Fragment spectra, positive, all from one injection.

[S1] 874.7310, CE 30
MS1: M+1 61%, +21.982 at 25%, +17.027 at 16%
Low: 184.0738; 279.2663; 658.6541; 712.6848
Mid: 278.2842 [C19H36N+]; 314.3043 [C19H40NO2+]; 676.6606 [C44H86NO3+]; 695.6784
High: 296.2944 [C19H38NO+]
Top: 694.6710 [C44H88NO4+]
ID: Ion C50H100NO10+, likely [M+H]+ of C50H99NO10; structure open. Class: Sphingolipids. Confidence 0.98. Elutes at 1108 s.

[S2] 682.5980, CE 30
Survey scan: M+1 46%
Low: 97.1011 [C7H13+]; 123.1164 [C9H15+]; 265.2529 [C18H33O+]
Mid: 81.0698 [C6H9+]; 85.0648 [C5H9O+]; 95.0854 [C7H11+]; 109.1012 [C8H13+]
Top: 383.3151 [C23H43O4+]; 423.3470 [C26H47O4+]; 563.5037 [C36H67O4+]
ID: Ion C41H80NO6+, likely [M+NH4]+ of C41H76O6; structure open. Class: Glycerolipids. Confidence 0.99. Elutes at 1108 s.

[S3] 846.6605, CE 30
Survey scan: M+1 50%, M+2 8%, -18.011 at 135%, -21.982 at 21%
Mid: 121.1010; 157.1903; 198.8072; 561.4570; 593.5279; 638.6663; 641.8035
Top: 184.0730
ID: Unassigned. Elutes at 1110 s.

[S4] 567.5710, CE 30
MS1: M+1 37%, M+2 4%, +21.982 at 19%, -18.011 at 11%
Mid: 69.0702 [C5H9+]; 88.1118; 94.9188; 423.9123
High: 71.0854 [C5H11+]; 83.0857 [C6H11+]; 85.1014 [C6H13+]; 111.1168 [C8H15+]; 125.1318 [C9H17+]
Top: 97.1009 [C7H13+]
ID: Formula C37H74O3 ([M+H]+), rings plus double bonds: 1. No structure assigned. Elutes at 1110 s.

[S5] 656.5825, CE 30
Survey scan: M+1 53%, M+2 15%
Mid: 81.0700 [C6H9+]; 85.0649 [C5H9O+]; 467.7102; 539.1558
High: 95.0855 [C7H11+]; 369.3008; 411.3465 [C25H47O4+]
Top: 383.3172; 397.3314 [C24H45O4+]; 537.4878 [C34H65O4+]
ID: Tentative composition C39H78NO6+. Elutes at 1110 s.

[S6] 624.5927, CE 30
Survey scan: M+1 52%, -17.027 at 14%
Mid: 369.3882
High: 71.0858 [C5H11+]; 88.1121; 589.5494; 606.6132
Top: 337.2738 [C21H37O3+]
ID: The ion is C39H78NO4+. Class: Glycerolipids. Confidence 0.98. Elutes at 1113 s.

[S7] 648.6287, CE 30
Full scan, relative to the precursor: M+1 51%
Low: 251.2572; 398.3999; 618.6180; 630.6180 [C42H80NO2+ (H2O lost)]; 648.6350 [precursor]
Mid: 238.2527 [C16H32N+]; 268.2633 [C17H34NO+]
Top: 250.2528 [C17H32N+]
ID: The ion is C42H82NO3+. Confidence 1.00. Elutes at 1114 s.

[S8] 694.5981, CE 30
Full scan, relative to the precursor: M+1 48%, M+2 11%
Low: 81.0699 [C6H9+]; 83.0854 [C6H11+]; 95.0854 [C7H11+]; 109.1010 [C8H13+]; 121.1010 [C9H13+]; 135.1167 [C10H15+]; 233.2264 [C17H29+]
Mid: 85.0647 [C5H9O+]
High: 575.5035 [C37H67O4+]
Top: 409.3312 [C25H45O4+]
ID: Ion C42H80NO6+, likely [M+NH4]+ of C42H76O6; structure open. Confidence 0.98. Elutes at 1114 s.

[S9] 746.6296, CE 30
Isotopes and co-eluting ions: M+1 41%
Mid: 81.0698 [C6H9+]; 85.0650 [C5H9O+]; 89.0595; 95.0857 [C7H11+]; 133.0862; 265.2542; 289.2535
High: 627.5357 [C44H69NO+•]
Top: 423.3470 [C26H47O4+]; 447.3468 [C28H47O4+]
ID: The ion is C46H84NO6+. Confidence 0.99. Elutes at 1115 s.

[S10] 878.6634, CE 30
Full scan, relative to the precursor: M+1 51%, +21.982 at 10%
Low: 133.1019
Mid: 95.0859 [C7H11+]; 97.1014 [C7H13+]; 109.1010 [C8H13+]; 131.0862 [C10H11+]; 184.0735 [C5H15NO4P+]; 328.2642; 738.6441
High: 453.4305 [C29H57O3+]
Top: 737.6437 [C49H85O4+]
ID: The ion is C51H93NO8P+. Confidence 0.99. Elutes at 1115 s.

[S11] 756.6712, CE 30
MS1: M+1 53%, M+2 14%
Low: 83.0854; 85.1010; 97.1009 [C7H13+]; 111.1167 [C8H15+]; 125.1322
Mid: 83.0491 [C5H7O+]; 85.0646 [C5H9O+]; 95.0490 [C6H7O+]
High: 173.0806 [C8H13O4+]
Top: 113.0595 [C6H9O2+]
ID: Tentative composition C45H90NO7+. Confidence 0.71. Elutes at 1116 s.

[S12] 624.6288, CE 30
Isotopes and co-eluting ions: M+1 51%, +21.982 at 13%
Low: 81.0697; 95.0855; 109.1010; 288.2896 [C17H38NO2+]; 588.6057 [C40H78NO+ (2 H2O lost)]
Mid: 252.2682 [C17H34N+]; 354.3725 [C23H48NO+]; 607.6210
High: 270.2788 [C17H36NO+]
Top: 606.6180 [C40H80NO2+ (H2O lost)]
ID: Ion C40H82NO3+, likely [M+H]+ of C40H81NO3; structure open. Confidence 0.99. Elutes at 1119 s.

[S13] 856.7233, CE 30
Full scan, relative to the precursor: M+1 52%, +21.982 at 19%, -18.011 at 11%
Low: 184.0731; 330.8248; 426.4413; 646.6576
Mid: 238.2525 [C16H32N+]; 268.2625 [C17H34NO+]; 658.6478 [C44H84NO2+]; 660.6651 [C44H86NO2+]; 676.6600 [C44H86NO3+]
Top: 250.2528 [C17H32N+]
ID: [M+H]+ of HexCer 44:1;O3, C50H97NO9. Confidence 0.95. Elutes at 1121 s.

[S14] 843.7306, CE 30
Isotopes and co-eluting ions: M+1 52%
Top: 184.0732 [C5H15NO4P+]
ID: [M+H]+ of SM 44:1;O2, C49H99N2O6P. Confidence 1.00. Elutes at 1121 s.

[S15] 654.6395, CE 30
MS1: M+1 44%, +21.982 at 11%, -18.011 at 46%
Low: 83.0854; 95.0853; 97.1012; 109.1013; 384.3837 [C24H50NO2+]
Mid: 252.2685 [C17H34N+]; 270.2789 [C17H36NO+]; 618.6198; 637.6335
Top: 636.6287 [C41H82NO3+ (H2O lost)]
ID: Ion C41H84NO4+, likely [M+H]+ of C41H83NO4; structure open. Class: Sphingolipids. Confidence 1.00. Elutes at 1122 s.

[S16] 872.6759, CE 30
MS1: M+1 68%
Top: 93.0698 [C7H9+]; 95.0854 [C7H11+]; 105.0697 [C8H9+]; 117.0697 [C9H9+]; 119.0857 [C9H11+]; 131.0856 [C10H11+]; 145.1015 [C11H13+]; 184.0736; 201.1639 [C15H21+]; 359.2583 [C23H35O3+]
ID: Level 3: TG 53:11 | C56H86O6 | [M+NH4]+. Elutes at 1124 s.

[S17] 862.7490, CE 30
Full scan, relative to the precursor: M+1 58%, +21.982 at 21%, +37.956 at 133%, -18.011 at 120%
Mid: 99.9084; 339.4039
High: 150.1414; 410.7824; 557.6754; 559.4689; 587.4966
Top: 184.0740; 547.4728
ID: No annotation. Elutes at 1124 s.

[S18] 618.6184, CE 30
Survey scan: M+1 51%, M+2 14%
Low: 251.2572; 618.6184 [precursor]
Mid: 238.2528 [C16H32N+]; 268.2632 [C17H34NO+]
Top: 250.2528 [C17H32N+]
ID: The ion is C41H80NO2+. Class: Sphingolipids. Confidence 1.00. Elutes at 1125 s.

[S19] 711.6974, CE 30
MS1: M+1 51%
Mid: 175.0745; 238.2517 [C16H32N+]; 268.2639 [C17H34NO+]; 630.6248
Top: 250.2534 [C17H32N+]
ID: Ion C44H91N2O4+, likely [M+NH4]+ of C44H87NO4; structure open. Confidence 0.94. Elutes at 1125 s.

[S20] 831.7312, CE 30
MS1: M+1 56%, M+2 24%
Low: 124.9998
Top: 184.0732 [C5H15NO4P+]
ID: Lipid: SM 43:0;O2 (C48H99N2O6P, [M+H]+). Elutes at 1126 s.

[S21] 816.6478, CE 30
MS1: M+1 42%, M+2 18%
Low: 97.1010 [C7H13+]; 109.1012 [C8H13+]; 111.1167 [C8H15+]; 123.1174 [C9H15+]; 184.0738 [C5H15NO4P+]; 322.3095; 675.7742; 676.6298
Mid: 95.0856 [C7H11+]
Top: 675.6275 [C44H83O4+]
ID: The ion is C46H91NO8P+. Class: Glycerophospholipids. Confidence 0.99. Elutes at 1126 s.

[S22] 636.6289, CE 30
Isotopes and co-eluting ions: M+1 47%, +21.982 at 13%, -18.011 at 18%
Low: 251.2569; 600.6072; 618.6176 [C41H80NO2+ (H2O lost)]
Mid: 238.2527 [C16H32N+]; 268.2632 [C17H34NO+]
Top: 250.2528 [C17H32N+]
ID: Ion C41H82NO3+, likely [M+H]+ of C41H81NO3; structure open. Class: Sphingolipids. Confidence 1.00. Elutes at 1127 s.

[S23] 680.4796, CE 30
Mid: 111.0435; 314.3044; 495.2625
High: 88.1119; 250.2531 [C17H32N+]; 278.2844 [C19H36N+]; 286.2737
Top: 268.2628 [C17H34NO+]; 296.2935 [C19H38NO+]; 662.6432
ID: The ion is C42H67NO4P+. This ion alone may not settle the call. Confidence 0.96. Elutes at 1128 s.

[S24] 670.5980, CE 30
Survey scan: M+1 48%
Low: 652.6492
Mid: 83.0851 [C6H11+]; 85.0647 [C5H9O+]; 88.1119; 95.0853 [C7H11+]; 97.1007 [C7H13+]; 109.1011 [C8H13+]
Top: 383.3144 [C23H43O4+]; 411.3470 [C25H47O4+]; 551.5042 [C38H65NO+•]
ID: The ion is C40H80NO6+. Class: Glycerolipids. Confidence 0.99. Elutes at 1128 s.

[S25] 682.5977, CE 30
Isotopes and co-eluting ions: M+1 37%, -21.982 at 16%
Mid: 437.3659
High: 85.0647 [C5H9O+]; 95.0854 [C7H11+]; 369.2982 [C22H41O4+]; 381.2990 [C23H41O4+]; 383.3163; 605.5519
Top: 397.3306 [C24H45O4+]; 409.3315 [C25H45O4+]; 563.5022 [C36H67O4+]
ID: Tentative composition C41H80NO6+. Elutes at 1129 s.

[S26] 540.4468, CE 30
Mid: 60.9523; 102.1278; 177.1127; 256.2635 [C16H34NO+]; 327.2016 [C14H31O8+]; 328.7304; 495.2816
High: 88.1120
Top: 89.0595; 133.0856
ID: The ion is C28H62NO8+. Class: Organooxygen compounds. Confidence 0.99. Elutes at 1130 s.

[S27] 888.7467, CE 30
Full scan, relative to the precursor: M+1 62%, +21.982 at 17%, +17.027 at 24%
Low: 199.1307
Mid: 184.0737; 278.2859; 314.3062; 690.6771; 709.6897
High: 296.2938 [C19H38NO+]
Top: 708.6861 [C45H90NO4+]
ID: Ion C51H102NO10+, likely [M+H]+ of C51H101NO10; structure open. Confidence 0.95. Elutes at 1133 s.

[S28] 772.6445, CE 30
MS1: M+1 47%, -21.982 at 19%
High: 81.0697 [C6H9+]; 83.0854 [C6H11+]; 95.0856 [C7H11+]; 109.1010 [C8H13+]
Top: 121.1007 [C9H13+]; 135.1169 [C10H15+]; 184.0734; 505.4252 [C32H57O4+]; 515.4096 [C33H55O4+]; 529.4254 [C34H57O4+]
ID: [M+NH4]+ of TG 45:5, C48H82O6 (rule-based lipid annotation). Elutes at 1135 s.

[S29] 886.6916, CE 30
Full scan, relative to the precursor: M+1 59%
High: 95.0854 [C7H11+]; 109.1009 [C8H13+]; 117.0696 [C9H9+]; 119.0852 [C9H11+]; 121.1008 [C9H13+]; 159.1166 [C12H15+]
Top: 131.0854 [C10H11+]; 201.1635 [C15H21+]; 283.2270 [C17H31O3+]; 567.4415 [C40H57NO+•]
ID: The ion is C57H92NO6+. Confidence 1.00. Elutes at 1137 s.

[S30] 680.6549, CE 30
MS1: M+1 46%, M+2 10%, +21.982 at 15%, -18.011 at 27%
Low: 251.2595; 412.4163; 632.6329 [C42H82NO2+ (CH4O2 lost)]; 662.6429 [C43H84NO3+ (H2O lost)]
Mid: 238.2528 [C16H32N+]; 268.2635 [C17H34NO+]; 644.6329 [C43H82NO2+ (2 H2O lost)]
Top: 250.2528 [C17H32N+]
ID: Ion C43H86NO4+, likely [M+H]+ of C43H85NO4; structure open. Confidence 0.99. Elutes at 1139 s.

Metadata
Organism: Caenorhabditis elegans
Mass spectrometer: Thermo Orbitrap ID-X Tribrid
Study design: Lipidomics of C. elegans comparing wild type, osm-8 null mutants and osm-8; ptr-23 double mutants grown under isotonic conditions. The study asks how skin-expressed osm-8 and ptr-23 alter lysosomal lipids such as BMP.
Time: day 1 adult
Genotype: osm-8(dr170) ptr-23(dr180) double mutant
Medium: NGM plates with OP50, 51 mM NaCl
Method: positive mode lipidomics, C18
Material: whole worms (day 1 adults)
Title: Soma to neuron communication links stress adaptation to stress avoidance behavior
